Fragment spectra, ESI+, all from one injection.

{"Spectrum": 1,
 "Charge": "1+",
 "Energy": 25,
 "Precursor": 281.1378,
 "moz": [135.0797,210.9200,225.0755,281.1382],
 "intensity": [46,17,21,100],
 "label": ["C9H11O+","","C11H13O5+","precursor"]}
ID: Composition C15H21O5+; not identified further. Confidence 0.92. Observed at 184 s.

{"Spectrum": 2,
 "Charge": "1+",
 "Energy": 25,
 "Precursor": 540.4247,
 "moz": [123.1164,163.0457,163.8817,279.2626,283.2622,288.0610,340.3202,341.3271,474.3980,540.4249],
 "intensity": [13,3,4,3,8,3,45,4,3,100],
 "label": ["C9H15+","","","","C18H35O2+","","C21H42NO2+","","","precursor"]}
ID: Composition C31H58NO6+; not identified further. Likely class: Fatty Acyls. Confidence 0.99. Observed at 780 s.

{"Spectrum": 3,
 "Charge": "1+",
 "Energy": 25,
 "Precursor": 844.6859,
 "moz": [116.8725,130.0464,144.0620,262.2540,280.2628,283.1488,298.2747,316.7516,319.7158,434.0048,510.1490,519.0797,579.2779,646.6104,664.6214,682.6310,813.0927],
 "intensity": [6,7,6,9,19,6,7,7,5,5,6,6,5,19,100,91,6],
 "label": ["","","","","C18H34NO+","","","","","","","","","C42H80NO3+","C42H82NO4+","C42H84NO5+",""]}
ID: Likely formula C48H93NO10 ([M+H]+, ion C48H94NO10+). Likely class: Sphingolipids. Confidence 0.97. Observed at 1264 s.

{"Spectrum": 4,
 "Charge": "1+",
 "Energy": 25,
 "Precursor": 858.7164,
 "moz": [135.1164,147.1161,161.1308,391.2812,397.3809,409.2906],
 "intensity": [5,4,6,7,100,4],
 "label": ["C10H15+","C11H15+","C12H17+","C24H39O4+","C29H49+",""]}
ID: [M+NH4]+ of C53H92O7: Sitoindoside II, CCCCCCCCC=CCCCCCCCC(=O)OCC1OC(OC2CCC3(C)C(=CCC4C3CCC3(C)C(C(C)CCC(CC)C(C)C)CCC43)C2)C(O)C(O)C1O, or an isomer much like it. Likely class: Steroids and steroid derivatives. Confidence 0.94. Observed at 1419 s.
Candidates for C53H92O7 [M+NH4]+, with the chance of each: Sitoindoside II, CCCCCCCCC=CCCCCCCCC(=O)OCC1OC(OC2CCC3(C)C(=CCC4C3CCC3(C)C(C(C)CCC(CC)C(C)C)CCC43)C2)C(O)C(O)C1O: 0.45 | none of these: 0.55

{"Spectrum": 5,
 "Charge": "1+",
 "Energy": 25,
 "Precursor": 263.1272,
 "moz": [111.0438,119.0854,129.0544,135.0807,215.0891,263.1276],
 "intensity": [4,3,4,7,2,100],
 "label": ["C6H7O2+","C9H11+","C6H9O3+","C9H11O+","","precursor"]}
ID: Composition C15H19O4+; not identified further. Confidence 0.91. Observed at 621 s.

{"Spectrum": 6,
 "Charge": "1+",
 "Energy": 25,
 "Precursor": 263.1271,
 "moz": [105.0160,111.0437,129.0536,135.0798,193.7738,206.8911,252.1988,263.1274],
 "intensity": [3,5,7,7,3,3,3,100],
 "label": ["","C6H7O2+","C6H9O3+","C9H11O+","","","","precursor"]}
ID: Composition C15H19O4+; not identified further. Confidence 0.99. Observed at 614 s.

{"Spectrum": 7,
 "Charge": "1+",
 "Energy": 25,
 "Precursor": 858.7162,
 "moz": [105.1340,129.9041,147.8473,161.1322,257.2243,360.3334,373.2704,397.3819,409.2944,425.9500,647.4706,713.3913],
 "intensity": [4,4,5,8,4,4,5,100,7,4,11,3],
 "label": ["","","","C12H17+","C19H29+","","","C29H49+","","","C38H65NO7+•",""]}
ID: [M+NH4]+ of C53H92O7: Sitoindoside II, CCCCCCCCC=CCCCCCCCC(=O)OCC1OC(OC2CCC3(C)C(=CCC4C3CCC3(C)C(C(C)CCC(CC)C(C)C)CCC43)C2)C(O)C(O)C1O, or an isomer much like it. Likely class: Steroids and steroid derivatives. Confidence 0.94. Observed at 1429 s.
Candidates for C53H92O7 [M+NH4]+, with the chance of each: Sitoindoside II, CCCCCCCCC=CCCCCCCCC(=O)OCC1OC(OC2CCC3(C)C(=CCC4C3CCC3(C)C(C(C)CCC(CC)C(C)C)CCC43)C2)C(O)C(O)C1O: 0.44 | none of these: 0.56

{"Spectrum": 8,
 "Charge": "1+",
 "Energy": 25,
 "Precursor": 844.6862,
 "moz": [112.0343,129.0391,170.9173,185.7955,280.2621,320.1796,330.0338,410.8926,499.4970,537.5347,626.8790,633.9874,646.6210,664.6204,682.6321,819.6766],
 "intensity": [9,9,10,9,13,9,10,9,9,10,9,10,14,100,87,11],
 "label": ["","","","","C18H34NO+","","","","","","","","","C42H82NO4+","C42H84NO5+",""]}
ID: Likely formula C48H93NO10 ([M+H]+, ion C48H94NO10+). Likely class: Sphingolipids. Confidence 0.94. Observed at 1261 s.

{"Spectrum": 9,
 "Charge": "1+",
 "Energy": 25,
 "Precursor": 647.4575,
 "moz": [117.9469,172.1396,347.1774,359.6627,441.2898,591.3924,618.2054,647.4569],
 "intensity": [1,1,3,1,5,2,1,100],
 "label": ["","","C27H23+","","","C38H56O3P+","","precursor"]}
ID: Likely formula C42H63O3P ([M+H]+, ion C42H64O3P+). Likely class: Benzene and substituted derivatives. Confidence 0.93. Observed at 1447 s.
Candidates for C42H63O3P [M+H]+, with the chance of each: Irgafos 168, CC(C)(C)c1ccc(OP(Oc2ccc(C(C)(C)C)cc2C(C)(C)C)Oc2ccc(C(C)(C)C)cc2C(C)(C)C)c(C(C)(C)C)c1: 0.28 | tris(3,5-ditert-butylphenyl) phosphite, CC(C)(C)c1cc(OP(Oc2cc(C(C)(C)C)cc(C(C)(C)C)c2)Oc2cc(C(C)(C)C)cc(C(C)(C)C)c2)cc(C(C)(C)C)c1: 0.03 | none of these: 0.69

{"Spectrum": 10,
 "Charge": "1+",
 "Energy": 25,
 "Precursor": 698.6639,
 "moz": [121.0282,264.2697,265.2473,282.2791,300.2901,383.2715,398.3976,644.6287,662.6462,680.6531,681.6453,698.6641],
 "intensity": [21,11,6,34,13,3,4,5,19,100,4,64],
 "label": ["C7H5O2+","","","","","","C25H52NO2+","","","C43H86NO4+","","precursor"]}
ID: Likely formula C43H87NO5 ([M+H]+, ion C43H88NO5+). Likely class: Sphingolipids. Confidence 0.96. Observed at 1389 s.

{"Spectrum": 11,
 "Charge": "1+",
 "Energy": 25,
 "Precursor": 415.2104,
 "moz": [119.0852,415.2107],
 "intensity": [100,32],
 "label": ["C9H11+","precursor"]}
ID: Composition C24H31O6+; not identified further. Confidence 0.92. Observed at 167 s.
Candidates, with the chance of each: Schizandrin, COc1cc2c(c(OC)c1OC)-c1c(cc(OC)c(OC)c1OC)CC(C)(O)C(C)C2 as [M+H-H2O]+: 0.30 | Dimethyldibenzylidene sorbitol, Cc1ccc(C2OC3COC(c4ccc(C)c(C)c4)OC3C(C(O)CO)O2)cc1C as [M+H]+: 0.06 | CCc1ccc(C2OC3COC(c4ccc(CC)cc4)OC3C(C(O)CO)O2)cc1 as [M+H]+: 0.04 | none of these: 0.60

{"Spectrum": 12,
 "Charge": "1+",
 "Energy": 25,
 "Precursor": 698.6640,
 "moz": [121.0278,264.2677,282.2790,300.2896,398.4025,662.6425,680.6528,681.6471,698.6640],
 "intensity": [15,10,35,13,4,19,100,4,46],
 "label": ["C7H5O2+","C18H34N+","","","","C43H84NO3+","C43H86NO4+","","precursor"]}
ID: Likely formula C43H87NO5 ([M+H]+, ion C43H88NO5+). Confidence 0.94. Observed at 1396 s.

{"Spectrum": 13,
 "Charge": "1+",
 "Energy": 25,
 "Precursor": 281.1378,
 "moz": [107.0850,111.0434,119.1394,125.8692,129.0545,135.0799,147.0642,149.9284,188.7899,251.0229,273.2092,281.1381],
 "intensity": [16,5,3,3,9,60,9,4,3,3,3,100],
 "label": ["C8H11+","C6H7O2+","","","C6H9O3+","C9H11O+","C6H11O4+","","","","","precursor"]}
ID: Composition C15H21O5+; not identified further. Confidence 0.99. Observed at 168 s.
Candidates for C15H22O6 [M+H-H2O]+, with the chance of each: Cc1ccc(C2OC(CO)C(O)C(C(O)CO)O2)cc1C: 0.10 | Cc1ccc(C2OCC(O)C(C(O)C(O)CO)O2)cc1C: 0.05 | none of these: 0.85

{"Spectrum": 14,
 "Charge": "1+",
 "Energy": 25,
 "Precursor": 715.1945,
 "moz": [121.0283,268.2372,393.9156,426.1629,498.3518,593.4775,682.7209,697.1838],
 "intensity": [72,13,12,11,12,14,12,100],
 "label": ["","C15H30N3O+","","","","","","C32H33BrF3N8O2+"]}
ID: Ion C32H35BrF3N8O3+; neutral C32H34BrF3N8O3, RDBE 18; structure open. Observed at 956 s.

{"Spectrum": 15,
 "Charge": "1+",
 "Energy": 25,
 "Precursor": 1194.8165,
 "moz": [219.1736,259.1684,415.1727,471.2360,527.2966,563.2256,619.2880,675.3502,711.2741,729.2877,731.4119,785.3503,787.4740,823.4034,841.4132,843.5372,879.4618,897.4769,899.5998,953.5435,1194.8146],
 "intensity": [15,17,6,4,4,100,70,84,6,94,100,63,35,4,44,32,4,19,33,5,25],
 "label": ["C15H23O+ from *Cc1cc(C(C)(C)C)c(O)c(C(C)(C)C)c1","C17H23O2+","C23H27O7+","","","","","C40H51O9+","","C41H45O12+","C44H59O9+","C45H53O12+","C48H67O9+","","C49H61O12+","C52H75O9+","","","C56H83O9+","","precursor"]}
ID: C73H108O12, seen as [M+NH4]+; assigned to Antioxidant 1010, CC(C)(C)c1cc(CCC(=O)OCC(COC(=O)CCc2cc(C(C)(C)C)c(O)c(C(C)(C)C)c2)(COC(=O)CCc2cc(C(C)(C)C)c(O)c(C(C)(C)C)c2)COC(=O)CCc2cc(C(C)(C)C)c(O)c(C(C)(C)C)c2)cc(C(C)(C)C)c1O. Confidence 0.94. Observed at 1116 s.

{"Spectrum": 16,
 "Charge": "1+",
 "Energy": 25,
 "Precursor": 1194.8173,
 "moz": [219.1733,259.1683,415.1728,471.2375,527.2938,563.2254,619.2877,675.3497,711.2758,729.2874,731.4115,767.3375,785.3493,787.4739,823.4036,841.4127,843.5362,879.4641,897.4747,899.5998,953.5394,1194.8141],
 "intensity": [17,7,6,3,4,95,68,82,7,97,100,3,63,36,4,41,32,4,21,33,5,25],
 "label": ["C15H23O+ from *Cc1cc(C(C)(C)C)c(O)c(C(C)(C)C)c1","C17H23O2+","C23H27O7+","","","","","C40H51O9+","","C41H45O12+","C44H59O9+","","C45H53O12+","C48H67O9+","","C49H61O12+","C52H75O9+","","C53H69O12+","C56H83O9+","","precursor"]}
ID: C73H108O12, seen as [M+NH4]+; assigned to Antioxidant 1010, CC(C)(C)c1cc(CCC(=O)OCC(COC(=O)CCc2cc(C(C)(C)C)c(O)c(C(C)(C)C)c2)(COC(=O)CCc2cc(C(C)(C)C)c(O)c(C(C)(C)C)c2)COC(=O)CCc2cc(C(C)(C)C)c(O)c(C(C)(C)C)c2)cc(C(C)(C)C)c1O. Confidence 0.94. Observed at 1124 s.

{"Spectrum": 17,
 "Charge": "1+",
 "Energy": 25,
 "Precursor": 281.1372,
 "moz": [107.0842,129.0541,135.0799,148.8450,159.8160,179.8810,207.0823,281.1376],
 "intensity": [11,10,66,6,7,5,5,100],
 "label": ["C8H11+","C6H9O3+","C9H11O+","","","","","precursor"]}
ID: Composition C15H21O5+; not identified further. Confidence 0.99. Observed at 165 s.

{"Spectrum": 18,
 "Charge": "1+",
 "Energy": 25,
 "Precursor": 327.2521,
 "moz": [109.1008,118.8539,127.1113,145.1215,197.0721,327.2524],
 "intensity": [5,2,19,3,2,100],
 "label": ["C8H13+","","C8H15O+","C8H17O2+","","precursor"]}
ID: Composition C19H35O4+; not identified further. Confidence 0.99. Observed at 915 s.

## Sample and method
Sample origin: Hevea pauciflora
Mass spectrometer: Thermo LTQ XL
This injection: method: positive mode, reversed phase C18; material: latex; chromatography: Reversed phase; CERI L-column3 C18 Metal-Free column (100 x 2mm, 2µm); species: H. pauciflora
Data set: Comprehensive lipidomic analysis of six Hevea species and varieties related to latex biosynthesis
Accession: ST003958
